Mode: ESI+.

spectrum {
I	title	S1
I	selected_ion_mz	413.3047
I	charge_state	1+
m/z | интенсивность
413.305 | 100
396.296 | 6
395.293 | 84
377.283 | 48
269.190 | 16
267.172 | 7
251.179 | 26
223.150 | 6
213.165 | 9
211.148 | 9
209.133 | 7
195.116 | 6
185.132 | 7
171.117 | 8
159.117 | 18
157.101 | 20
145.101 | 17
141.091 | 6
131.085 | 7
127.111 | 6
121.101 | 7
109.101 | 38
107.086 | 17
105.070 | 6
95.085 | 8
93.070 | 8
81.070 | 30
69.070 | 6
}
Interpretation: Composition C27H41O3+; not identified further. Observed at 3.4 min.

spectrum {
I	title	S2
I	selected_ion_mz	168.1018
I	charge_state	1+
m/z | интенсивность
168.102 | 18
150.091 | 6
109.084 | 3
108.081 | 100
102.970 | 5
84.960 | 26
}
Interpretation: Likely formula C9H13NO2 ([M+H]+, ion C9H14NO2+). Observed at 3.4 min.

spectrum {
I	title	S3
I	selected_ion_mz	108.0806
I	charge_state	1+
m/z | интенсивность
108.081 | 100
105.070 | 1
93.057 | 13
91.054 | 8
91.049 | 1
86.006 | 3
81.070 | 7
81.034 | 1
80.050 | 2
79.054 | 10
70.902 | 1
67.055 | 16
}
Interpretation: Composition C7H10N+; not identified further. Observed at 3.4 min.

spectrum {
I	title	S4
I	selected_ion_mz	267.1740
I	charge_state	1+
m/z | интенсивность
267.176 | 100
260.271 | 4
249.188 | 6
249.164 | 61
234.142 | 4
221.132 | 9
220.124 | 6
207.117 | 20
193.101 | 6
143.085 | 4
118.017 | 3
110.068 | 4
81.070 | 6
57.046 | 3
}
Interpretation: Composition C19H23O+; not identified further. Observed at 3.5 min.

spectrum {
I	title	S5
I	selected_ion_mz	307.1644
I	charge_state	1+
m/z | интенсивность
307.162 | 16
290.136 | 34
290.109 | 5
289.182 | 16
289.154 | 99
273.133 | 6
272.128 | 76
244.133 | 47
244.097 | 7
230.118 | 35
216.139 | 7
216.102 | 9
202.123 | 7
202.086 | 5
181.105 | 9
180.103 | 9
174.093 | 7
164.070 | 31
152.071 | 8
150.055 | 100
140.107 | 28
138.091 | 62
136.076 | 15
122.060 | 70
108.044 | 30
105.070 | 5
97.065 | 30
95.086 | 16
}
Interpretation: Composition C16H23N2O4+; not identified further. Observed at 3.5 min.

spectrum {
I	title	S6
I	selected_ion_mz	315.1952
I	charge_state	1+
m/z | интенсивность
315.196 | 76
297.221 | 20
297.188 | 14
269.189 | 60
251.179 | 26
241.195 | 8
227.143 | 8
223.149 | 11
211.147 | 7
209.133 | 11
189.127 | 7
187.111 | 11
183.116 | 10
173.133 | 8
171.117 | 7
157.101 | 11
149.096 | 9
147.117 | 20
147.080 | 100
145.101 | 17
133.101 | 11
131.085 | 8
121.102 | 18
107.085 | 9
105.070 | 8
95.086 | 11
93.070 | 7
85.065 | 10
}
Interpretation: Composition C20H27O3+; not identified further. Observed at 3.5 min.

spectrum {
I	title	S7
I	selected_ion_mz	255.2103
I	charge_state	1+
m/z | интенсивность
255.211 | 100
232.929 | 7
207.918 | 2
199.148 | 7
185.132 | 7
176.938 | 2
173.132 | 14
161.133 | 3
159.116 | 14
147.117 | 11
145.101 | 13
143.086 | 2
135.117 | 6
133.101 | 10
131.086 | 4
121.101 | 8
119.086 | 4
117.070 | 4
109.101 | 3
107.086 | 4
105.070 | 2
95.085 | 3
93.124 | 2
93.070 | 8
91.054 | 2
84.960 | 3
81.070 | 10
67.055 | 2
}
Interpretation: Composition C19H27+; not identified further. Observed at 3.5 min.
Candidates for C19H30O2 [M+H-2H2O]+, with the chance of each: CC12C=CCC1C1C(O)CC3CC(O)CCC3(C)C1CC2 (0.08); CC12C=CC3C(CCC4CC(O)CCC43C)C1CCC2O (0.05); Cetadiol, CC12CCC3C(CC=C4CC(O)CCC43C)C1CC(O)C2 (0.03); none of these (0.84)

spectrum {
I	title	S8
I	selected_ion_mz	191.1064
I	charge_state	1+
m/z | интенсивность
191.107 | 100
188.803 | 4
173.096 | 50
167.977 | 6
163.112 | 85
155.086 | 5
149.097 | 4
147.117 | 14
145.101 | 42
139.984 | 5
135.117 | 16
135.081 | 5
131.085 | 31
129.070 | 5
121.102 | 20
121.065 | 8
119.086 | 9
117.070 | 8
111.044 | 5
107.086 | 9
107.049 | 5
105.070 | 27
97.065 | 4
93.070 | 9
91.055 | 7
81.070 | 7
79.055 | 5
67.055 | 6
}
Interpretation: Composition C12H15O2+; not identified further. Observed at 3.5 min.

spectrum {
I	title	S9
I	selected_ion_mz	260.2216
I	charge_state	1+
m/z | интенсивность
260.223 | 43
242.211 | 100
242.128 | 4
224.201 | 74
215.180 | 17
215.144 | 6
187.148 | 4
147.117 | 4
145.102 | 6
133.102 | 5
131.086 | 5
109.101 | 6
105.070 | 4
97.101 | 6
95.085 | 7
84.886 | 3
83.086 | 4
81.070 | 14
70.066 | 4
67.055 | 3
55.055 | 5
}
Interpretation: Likely formula C14H29NO3 ([M+H]+, ion C14H30NO3+). Class: Fatty Acyls. Observed at 3.5 min.

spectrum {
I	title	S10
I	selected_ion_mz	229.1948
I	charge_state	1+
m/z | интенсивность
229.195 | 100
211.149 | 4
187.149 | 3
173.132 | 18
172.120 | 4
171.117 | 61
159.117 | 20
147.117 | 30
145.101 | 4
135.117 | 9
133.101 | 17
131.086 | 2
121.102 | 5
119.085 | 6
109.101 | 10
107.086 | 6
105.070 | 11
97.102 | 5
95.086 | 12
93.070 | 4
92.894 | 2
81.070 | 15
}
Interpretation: Composition C17H25+; not identified further. Observed at 3.5 min.

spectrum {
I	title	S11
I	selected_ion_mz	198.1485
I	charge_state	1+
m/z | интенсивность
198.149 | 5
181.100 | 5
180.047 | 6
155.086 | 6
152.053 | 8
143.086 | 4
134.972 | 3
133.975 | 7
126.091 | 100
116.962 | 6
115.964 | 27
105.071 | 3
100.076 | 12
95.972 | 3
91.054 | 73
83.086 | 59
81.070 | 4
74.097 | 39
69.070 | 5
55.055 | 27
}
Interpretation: Composition C11H20NO2+; not identified further. Observed at 3.6 min.

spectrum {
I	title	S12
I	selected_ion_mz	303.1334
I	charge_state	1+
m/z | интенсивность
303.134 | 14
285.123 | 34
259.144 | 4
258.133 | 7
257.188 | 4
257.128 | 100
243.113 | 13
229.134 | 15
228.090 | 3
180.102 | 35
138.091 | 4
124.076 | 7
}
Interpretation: Likely formula C16H18N2O4 ([M+H]+, ion C16H19N2O4+). Observed at 3.6 min.
Candidates for C16H18N2O4 [M+H]+, with the chance of each: C=CC1=C(C)C(=CC2=C(C)C(CCC(=O)O)C(=O)N2)NC1=O (0.17); none of these (0.83)

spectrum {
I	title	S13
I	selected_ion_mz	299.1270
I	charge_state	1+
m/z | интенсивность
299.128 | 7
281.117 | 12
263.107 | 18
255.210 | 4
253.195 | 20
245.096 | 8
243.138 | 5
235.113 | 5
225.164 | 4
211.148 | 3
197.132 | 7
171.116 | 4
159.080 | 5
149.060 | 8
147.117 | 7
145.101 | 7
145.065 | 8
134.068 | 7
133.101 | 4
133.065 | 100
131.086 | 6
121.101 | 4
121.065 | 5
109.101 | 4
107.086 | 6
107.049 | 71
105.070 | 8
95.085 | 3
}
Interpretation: Formula C18H18O4, ion [M+H]+. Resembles Enterolactone (O=C1OCC(Cc2cccc(O)c2)C1Cc1cccc(O)c1) but not peak for peak; possibly an isomer. Observed at 3.6 min.

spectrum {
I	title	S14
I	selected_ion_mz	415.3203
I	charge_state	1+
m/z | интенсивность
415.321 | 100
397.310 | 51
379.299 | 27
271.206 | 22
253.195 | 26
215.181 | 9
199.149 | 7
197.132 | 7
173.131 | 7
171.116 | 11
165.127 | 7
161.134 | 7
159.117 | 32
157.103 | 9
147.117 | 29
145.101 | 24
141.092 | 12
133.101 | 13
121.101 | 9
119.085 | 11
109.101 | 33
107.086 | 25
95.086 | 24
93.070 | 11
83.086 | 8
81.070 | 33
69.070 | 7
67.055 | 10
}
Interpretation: Composition C27H43O3+; not identified further. Class: Steroids and steroid derivatives. Observed at 3.6 min.

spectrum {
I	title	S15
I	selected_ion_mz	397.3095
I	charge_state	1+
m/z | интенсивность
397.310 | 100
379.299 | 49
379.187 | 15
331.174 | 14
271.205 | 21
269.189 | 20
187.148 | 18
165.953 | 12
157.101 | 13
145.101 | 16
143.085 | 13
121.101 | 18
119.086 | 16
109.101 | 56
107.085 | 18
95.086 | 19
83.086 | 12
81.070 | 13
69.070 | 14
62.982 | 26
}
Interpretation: Composition C27H41O2+; not identified further. Observed at 3.6 min.
Candidates for C27H44O4 [M+H-2H2O]+, with the chance of each: Calcitetrol, C=C1C(=CC=C2CCCC3(C)C2CCC3C(C)CCC(O)C(C)(C)O)CC(O)CC1O (0.07); CC(CO)CC=CC(C)C1CCC2C3=CC(O)C4(O)CC(O)CCC4(C)C3CCC21C (in silico) (0.04); none of these (0.89)

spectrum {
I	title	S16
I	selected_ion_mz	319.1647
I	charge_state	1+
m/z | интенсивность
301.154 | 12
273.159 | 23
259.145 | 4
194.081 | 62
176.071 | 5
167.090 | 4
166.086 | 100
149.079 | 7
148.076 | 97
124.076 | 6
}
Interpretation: Likely formula C17H22N2O4 ([M+H]+, ion C17H23N2O4+). Observed at 3.6 min.

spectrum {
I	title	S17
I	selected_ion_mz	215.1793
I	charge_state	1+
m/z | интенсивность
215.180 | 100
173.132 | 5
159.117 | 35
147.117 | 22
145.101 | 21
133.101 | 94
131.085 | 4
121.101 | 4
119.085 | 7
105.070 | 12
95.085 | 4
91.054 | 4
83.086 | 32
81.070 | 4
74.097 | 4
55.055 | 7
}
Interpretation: Composition C16H23+; not identified further. Observed at 3.6 min.

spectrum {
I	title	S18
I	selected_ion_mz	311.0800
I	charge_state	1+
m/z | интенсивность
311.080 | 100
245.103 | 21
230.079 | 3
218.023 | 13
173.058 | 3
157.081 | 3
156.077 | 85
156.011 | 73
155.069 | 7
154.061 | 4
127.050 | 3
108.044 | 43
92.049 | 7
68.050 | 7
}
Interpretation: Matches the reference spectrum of Sulfadimethoxine. Formula C12H14N4O4S, ion [M+H]+, structure COc1cc(NS(=O)(=O)c2ccc(N)cc2)nc(OC)n1. Ambiguous: Sulfadoxine (COc1ncnc(NS(=O)(=O)c2ccc(N)cc2)c1OC) fits too. Belongs to Benzene and substituted derivatives. Observed at 3.6 min.

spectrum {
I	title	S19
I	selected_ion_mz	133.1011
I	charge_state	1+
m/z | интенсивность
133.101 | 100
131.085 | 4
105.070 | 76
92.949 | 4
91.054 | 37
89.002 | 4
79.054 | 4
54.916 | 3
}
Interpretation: Composition C10H13+; not identified further. Observed at 3.6 min.

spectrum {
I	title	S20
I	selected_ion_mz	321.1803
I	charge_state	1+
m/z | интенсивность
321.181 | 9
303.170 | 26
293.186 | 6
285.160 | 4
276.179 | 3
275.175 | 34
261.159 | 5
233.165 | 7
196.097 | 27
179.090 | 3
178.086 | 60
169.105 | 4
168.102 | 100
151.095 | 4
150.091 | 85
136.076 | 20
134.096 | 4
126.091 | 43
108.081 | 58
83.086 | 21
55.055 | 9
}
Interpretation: Likely formula C17H24N2O4 ([M+H]+, ion C17H25N2O4+). Observed at 3.7 min.

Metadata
Organism or sample type: Rattus norvegicus
Instrument: Q Exactive
Preparation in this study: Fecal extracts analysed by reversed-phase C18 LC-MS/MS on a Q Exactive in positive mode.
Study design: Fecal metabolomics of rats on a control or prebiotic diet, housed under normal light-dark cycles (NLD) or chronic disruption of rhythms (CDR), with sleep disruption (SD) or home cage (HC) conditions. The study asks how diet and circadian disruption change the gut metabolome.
Treatment: control diet
Material: feces
Setting: chronic disruption of rhythms
Project: ONR Primary - Rat - fecal
Accession: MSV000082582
